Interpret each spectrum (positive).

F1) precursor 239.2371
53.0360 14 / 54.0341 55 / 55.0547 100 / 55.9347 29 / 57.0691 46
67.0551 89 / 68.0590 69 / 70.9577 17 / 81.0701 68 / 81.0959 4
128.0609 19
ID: Fragment formulas: 81.0701 C6H9+, 67.0551 C5H7+, 55.0547 C4H7+. C16H31O+; most likely C16H30O as [M+H]+. No structure assigned. Confidence 0.93. Eluted at 6.2 min.

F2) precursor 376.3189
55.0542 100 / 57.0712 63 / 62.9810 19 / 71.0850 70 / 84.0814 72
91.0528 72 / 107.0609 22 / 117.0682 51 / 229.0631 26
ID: Ion formula C22H43NNaO2+; adduct and structure open. This ion alone may not settle the call. Confidence 0.91. Eluted at 6.5 min.

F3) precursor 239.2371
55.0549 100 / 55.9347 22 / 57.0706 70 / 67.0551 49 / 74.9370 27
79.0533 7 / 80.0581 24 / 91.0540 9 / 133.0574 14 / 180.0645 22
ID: Fragment formulas: 79.0533 C6H7+, 67.0551 C5H7+, 57.0706 C4H9+, 55.0549 C4H7+. Ion formula C16H31O+; adduct and structure open. Confidence 1.00. Eluted at 6.3 min.

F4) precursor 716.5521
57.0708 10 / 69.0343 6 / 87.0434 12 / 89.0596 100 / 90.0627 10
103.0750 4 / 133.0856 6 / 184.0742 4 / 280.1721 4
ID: Main product ions: 89.0596 C4H9O2+, 87.0434 C4H7O2+, 57.0708 C4H9+. C36H78NO12+; most likely C36H74O12 as [M+NH4]+. No structure assigned. Likely class: Organooxygen compounds. Confidence 0.93. Eluted at 5.9 min.
Structure candidates for C36H74O12 [M+NH4]+, most likely first: CCCCCCCCCCCCCCOCCOCCOCCOCCOCCOCCOCCOCCOCCOCCOCCO, p=50%; something else, p=50%

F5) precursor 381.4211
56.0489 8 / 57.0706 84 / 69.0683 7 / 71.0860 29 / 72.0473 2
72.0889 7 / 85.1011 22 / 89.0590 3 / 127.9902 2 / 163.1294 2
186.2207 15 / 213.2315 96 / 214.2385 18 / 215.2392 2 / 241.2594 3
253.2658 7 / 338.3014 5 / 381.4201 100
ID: Fragment formulas: 213.2315 C13H29N2+, 57.0706 C4H9+. C25H53N2+; most likely C25H52N2 as [M+H]+. No structure assigned. Likely class: Organonitrogen compounds. Confidence 0.91. Eluted at 6.0 min.
Structure candidates for C25H52N2 [M+H]+, most likely first: N,N'-didodecylmethanimidamide, CCCCCCCCCCCCN=CNCCCCCCCCCCCC, p=43%; N,N-didodecylmethanimidamide, CCCCCCCCCCCCN(C=N)CCCCCCCCCCCC, p=5%; something else, p=52%

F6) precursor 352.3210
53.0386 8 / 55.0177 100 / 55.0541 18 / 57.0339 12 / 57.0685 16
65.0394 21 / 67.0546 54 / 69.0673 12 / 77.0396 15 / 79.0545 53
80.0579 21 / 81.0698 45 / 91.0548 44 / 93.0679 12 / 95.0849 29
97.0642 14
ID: Fragments: 81.0698 C6H9+, 79.0545 C6H7+, 67.0546 C5H7+, 55.0177 C3H3O+. Ion formula probably C22H42NO2+. Confidence 0.83. Eluted at 5.8 min.

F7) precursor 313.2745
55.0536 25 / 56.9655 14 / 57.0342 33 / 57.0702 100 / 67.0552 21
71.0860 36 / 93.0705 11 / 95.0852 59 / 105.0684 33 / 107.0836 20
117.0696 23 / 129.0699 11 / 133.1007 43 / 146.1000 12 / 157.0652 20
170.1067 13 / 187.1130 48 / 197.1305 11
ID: Peaks explained: 133.1007 C10H13+, 95.0852 C7H11+, 57.0702 C4H9+. Ion formula C19H37O3+; adduct and structure open. Confidence 0.91. Eluted at 6.3 min.

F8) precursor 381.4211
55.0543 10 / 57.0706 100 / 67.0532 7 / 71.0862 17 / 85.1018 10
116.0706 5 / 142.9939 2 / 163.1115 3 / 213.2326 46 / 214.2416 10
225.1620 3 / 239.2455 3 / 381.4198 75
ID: Main product ions: 213.2326 C13H29N2+, 85.1018 C6H13+, 71.0862 C5H11+, 57.0706 C4H9+, 55.0543 C4H7+. C25H53N2+; most likely C25H52N2 as [M+H]+. No structure assigned. Confidence 0.91. Eluted at 6.1 min.
Structure candidates for C25H52N2 [M+H]+, most likely first: N,N'-didodecylmethanimidamide, CCCCCCCCCCCCN=CNCCCCCCCCCCCC, p=43%; N,N-didodecylmethanimidamide, CCCCCCCCCCCCN(C=N)CCCCCCCCCCCC, p=5%; something else, p=52%

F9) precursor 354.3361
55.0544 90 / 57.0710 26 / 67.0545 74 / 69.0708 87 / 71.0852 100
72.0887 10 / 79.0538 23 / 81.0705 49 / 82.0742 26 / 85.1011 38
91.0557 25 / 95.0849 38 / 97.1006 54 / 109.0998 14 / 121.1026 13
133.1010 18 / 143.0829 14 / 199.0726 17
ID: Fragments: 97.1006 C7H13+, 81.0705 C6H9+, 71.0852 C5H11+, 69.0708 C5H9+, 67.0545 C5H7+, 55.0544 C4H7+. Ion formula C22H44NO2+; adduct and structure open. Confidence 0.91. Eluted at 6.5 min.

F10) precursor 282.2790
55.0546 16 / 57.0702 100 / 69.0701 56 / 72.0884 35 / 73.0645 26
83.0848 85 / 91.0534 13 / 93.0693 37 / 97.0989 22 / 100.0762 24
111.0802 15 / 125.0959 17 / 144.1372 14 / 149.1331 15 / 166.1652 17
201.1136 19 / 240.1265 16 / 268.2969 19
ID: Peaks explained: 93.0693 C7H9+, 83.0848 C6H11+, 69.0701 C5H9+, 57.0702 C4H9+. Ion formula C18H36NO+; adduct and structure open. Confidence 1.00. Eluted at 6.5 min.

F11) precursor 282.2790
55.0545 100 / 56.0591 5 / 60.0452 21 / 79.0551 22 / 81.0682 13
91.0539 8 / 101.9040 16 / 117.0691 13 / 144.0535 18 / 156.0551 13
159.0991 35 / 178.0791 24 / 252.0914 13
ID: Assigned ions: 91.0539 C7H7+, 79.0551 C6H7+, 60.0452 C2H6NO+, 55.0545 C4H7+. Ion formula C18H36NO+; adduct and structure open. Confidence 0.91. Eluted at 6.5 min.

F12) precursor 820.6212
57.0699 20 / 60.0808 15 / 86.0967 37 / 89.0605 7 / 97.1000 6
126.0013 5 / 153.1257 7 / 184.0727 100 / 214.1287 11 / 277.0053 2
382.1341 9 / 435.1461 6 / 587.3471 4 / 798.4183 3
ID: Main product ions: 184.0727 C5H15NO4P+, 86.0967 C5H12N+. Level 3: PC O-40:6 | C48H86NO7P | [M+H]+. Only the total of carbons and double bonds is known. Eluted at 6.4 min.

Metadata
Source: Tunicata
Acquired on: 6545 Q-TOF LC/MS
Preparation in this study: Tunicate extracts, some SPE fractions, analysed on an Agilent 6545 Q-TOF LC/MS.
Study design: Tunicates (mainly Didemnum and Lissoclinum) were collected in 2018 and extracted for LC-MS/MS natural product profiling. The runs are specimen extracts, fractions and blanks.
Material: tunicate
Method: Agilent 6545 Q-TOF LC/MS
Project: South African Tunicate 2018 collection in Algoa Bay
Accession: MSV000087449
